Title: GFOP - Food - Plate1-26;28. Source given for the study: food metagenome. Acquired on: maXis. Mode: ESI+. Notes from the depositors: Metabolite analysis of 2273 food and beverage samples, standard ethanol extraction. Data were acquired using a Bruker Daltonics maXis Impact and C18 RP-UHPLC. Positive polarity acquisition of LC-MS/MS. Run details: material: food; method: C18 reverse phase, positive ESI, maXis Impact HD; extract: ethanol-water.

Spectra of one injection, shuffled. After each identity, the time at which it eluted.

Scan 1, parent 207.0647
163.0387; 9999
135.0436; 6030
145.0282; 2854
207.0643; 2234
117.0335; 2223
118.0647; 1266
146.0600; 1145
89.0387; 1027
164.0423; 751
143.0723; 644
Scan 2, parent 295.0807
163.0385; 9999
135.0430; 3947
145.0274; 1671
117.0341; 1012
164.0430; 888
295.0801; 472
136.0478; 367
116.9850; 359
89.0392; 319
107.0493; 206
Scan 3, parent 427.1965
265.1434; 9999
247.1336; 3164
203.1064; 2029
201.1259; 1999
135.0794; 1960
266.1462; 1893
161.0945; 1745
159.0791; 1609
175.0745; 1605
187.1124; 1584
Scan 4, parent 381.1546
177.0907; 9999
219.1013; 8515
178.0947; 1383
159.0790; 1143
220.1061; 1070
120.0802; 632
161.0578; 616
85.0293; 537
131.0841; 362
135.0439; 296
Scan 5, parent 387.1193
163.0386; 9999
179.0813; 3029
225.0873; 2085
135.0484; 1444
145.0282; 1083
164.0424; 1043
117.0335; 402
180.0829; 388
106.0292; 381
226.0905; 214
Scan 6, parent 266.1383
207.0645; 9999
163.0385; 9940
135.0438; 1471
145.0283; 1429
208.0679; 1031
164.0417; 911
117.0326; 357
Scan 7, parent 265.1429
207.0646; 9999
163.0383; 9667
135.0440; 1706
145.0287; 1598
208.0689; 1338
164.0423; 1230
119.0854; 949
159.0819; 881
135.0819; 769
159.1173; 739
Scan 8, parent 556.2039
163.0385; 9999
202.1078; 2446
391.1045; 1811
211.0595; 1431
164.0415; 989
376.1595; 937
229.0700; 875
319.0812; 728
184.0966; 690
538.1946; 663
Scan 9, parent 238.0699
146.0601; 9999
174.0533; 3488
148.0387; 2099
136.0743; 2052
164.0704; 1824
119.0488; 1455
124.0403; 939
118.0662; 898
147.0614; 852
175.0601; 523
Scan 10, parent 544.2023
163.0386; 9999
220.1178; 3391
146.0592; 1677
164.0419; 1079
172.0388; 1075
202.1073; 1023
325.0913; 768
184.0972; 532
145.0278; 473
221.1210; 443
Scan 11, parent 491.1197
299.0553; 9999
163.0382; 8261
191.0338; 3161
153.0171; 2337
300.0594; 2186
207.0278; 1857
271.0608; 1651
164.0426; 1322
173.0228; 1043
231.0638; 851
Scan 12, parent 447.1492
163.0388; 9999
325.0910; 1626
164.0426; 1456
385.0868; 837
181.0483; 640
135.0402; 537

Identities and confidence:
1 (207.0647): Composition C11H11O4+; not identified further. RT 0.96 min.
Peak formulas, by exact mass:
- 89.0387: C7H5+ (loss of C4H6O4)
- 117.0335: C8H5O+ (loss of C3H6O3)
- 135.0436: C8H7O2+ (loss of C3H4O2)
- 145.0282: C9H5O2+ (loss of C2H6O2)
- 163.0387: C9H7O3+ (loss of C2H4O)
- 207.0643: C11H11O4+ precursor
Structure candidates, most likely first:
- 2-hydroxyethyl (E)-3-(3,4-dihydroxyphenyl)prop-2-enoate, O=C(C=Cc1ccc(O)c(O)c1)OCCO as [M+H-H2O]+ (45%)
- Vinyl caffeate, C=COC(=O)C=Cc1ccc(O)c(O)c1 as [M+H]+ (5%)
- none of these (50%)
2 (295.0807): Composition C14H15O7+; not identified further. Likely class: Cinnamic acids and derivatives. RT 3.21 min.
Peak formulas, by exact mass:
- 117.0341: C8H5O+ (loss of C6H10O6)
- 135.0430: C8H7O2+ (loss of C6H8O5)
- 145.0274: C9H5O2+ (loss of C5H10O5)
- 163.0385: C9H7O3+ (loss of C5H8O4)
- 295.0801: C14H15O7+ precursor
3 (427.1965): Composition C21H31O9+; not identified further. RT 2.00 min.
Peak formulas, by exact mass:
- 135.0794: C9H11O+
- 175.0745: C11H11O2+
- 187.1124: C13H15O+
- 203.1064: C13H15O2+
- 247.1336: C15H19O3+ (loss of C6H12O6)
- 265.1434: C15H21O4+ (loss of C6H10O5)
4 (381.1546): C19H25O8+; most likely C19H24O8 as [M+H]+. No structure assigned. Likely class: Organooxygen compounds. (p = 0.95). RT 4.01 min.
Peak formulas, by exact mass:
- 177.0907: C11H13O2+
- 219.1013: C13H15O3+ (loss of C6H10O5)
Structure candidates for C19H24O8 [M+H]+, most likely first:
- bitalin A-12-O-glucopyranoside, C=C(COC1OC(CO)C(O)C(O)C1O)C1Cc2cc(C(C)=O)ccc2O1 (30%)
- CC(=O)c1cc2c(c(OC3OC(CO)C(O)C(O)C3O)c1)OC(C)(C)C=C2 (25%)
- none of these (45%)
5 (387.1193): Best ion formula, uncertain: C19H19N2O7+. Likely class: Carboxylic acids and derivatives. RT 3.39 min.
Peak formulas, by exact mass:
- 117.0335: C8H5O+
- 145.0282: C9H5O2+
- 163.0386: C9H7O3+
- 179.0813: C9H11N2O2+
- 225.0873: C10H13N2O4+ (loss of C9H6O3)
6 (266.1383): Level 2: Caffeoylcholine | C14H20NO4 | [M]+ | C[N+](C)(C)CCOC(=O)C=Cc1ccc(O)c(O)c1. RT 1.48 min.
Peak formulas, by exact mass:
- 117.0326: C8H5O+ (loss of C6H15NO3)
- 135.0438: C8H7O2+ (*C=Cc1ccc(O)c(O)c1)
- 145.0283: C9H5O2+ (loss of C5H15NO2)
- 163.0385: C9H7O3+ caffeoyl acylium
- 207.0645: C11H11O4+ (*CCOC(=O)C=Cc1ccc(O)c(O)c1)
7 (265.1429): C15H21O4+; most likely C15H20O4 as [M+H]+. No structure assigned. Likely class: Cinnamic acids and derivatives. (p = 0.91). RT 2.00 min.
Peak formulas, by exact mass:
- 119.0854: C9H11+ (loss of C6H10O4)
- 135.0440: C8H7O2+ (loss of C7H14O2)
- 145.0287: C9H5O2+ (loss of C6H16O2)
- 159.1173: C12H15+ (loss of C3H6O4)
- 163.0383: C9H7O3+ (loss of C6H14O)
- 207.0646: C11H11O4+ (loss of C4H10)
Structure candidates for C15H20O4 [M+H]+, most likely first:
- hexyl (E)-3-(3,4-dihydroxyphenyl)prop-2-enoate, CCCCCCOC(=O)C=Cc1ccc(O)c(O)c1 (29%)
- none of these (71%)
8 (556.2039): C25H34NO13+; most likely C25H33NO13 as [M+H]+. No structure assigned. Likely class: Organooxygen compounds. (p = 0.98). RT 3.62 min.
Peak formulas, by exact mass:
- 163.0385: C9H7O3+
- 184.0966: C9H14NO3+
- 202.1078: C9H16NO4+
- 211.0595: C10H11O5+
- 229.0700: C10H13O6+
- 319.0812: C16H15O7+
- 376.1595: C16H26NO9+ (loss of C9H8O4)
- 391.1045: C22H17NO6+•
9 (238.0699): C11H12NO5+; most likely C11H11NO5 as [M+H]+. No structure assigned. (p = 0.96). RT 1.45 min.
Peak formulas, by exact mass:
- 119.0488: C8H7O+ (loss of C3H5NO4)
- 146.0601: C9H8NO+ (loss of C2H4O4)
- 148.0387: C8H6NO2+ (loss of C3H6O3)
- 164.0704: C9H10NO2+ (loss of C2H2O3)
10 (544.2023): C24H34NO13+; most likely C24H33NO13 as [M+H]+. No structure assigned. Likely class: Fatty Acyls. RT 3.73 min.
Peak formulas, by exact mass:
- 145.0278: C9H5O2+
- 146.0592: C9H8NO+
- 163.0386: C9H7O3+
- 172.0388: C10H6NO2+
- 184.0972: C9H14NO3+
- 202.1073: C9H16NO4+
- 220.1178: C9H18NO5+
- 325.0913: C15H17O8+
11 (491.1197): Composition C23H23O12+; not identified further. RT 4.04 min.
Peak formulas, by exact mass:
- 153.0171: C7H5O4+
- 163.0382: C9H7O3+
- 191.0338: C10H7O4+
- 207.0278: C10H7O5+
- 231.0638: C13H11O4+
- 271.0608: C15H11O5+
- 299.0553: C16H11O6+ (loss of C7H12O6)
12 (447.1492): C19H27O12+; most likely C19H26O12 as [M+H]+. No structure assigned. Likely class: Fatty Acyls. RT 1.65 min.
Peak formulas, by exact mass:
- 163.0388: C9H7O3+
- 181.0483: C9H9O4+
- 325.0910: C15H17O8+ (loss of C4H10O4)
Structure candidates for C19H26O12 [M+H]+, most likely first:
- O=C(C=Cc1ccc(O)c(O)c1)OCC1OC(OCC(O)C(O)CO)C(O)C(O)C1O (49%)
- none of these (51%)
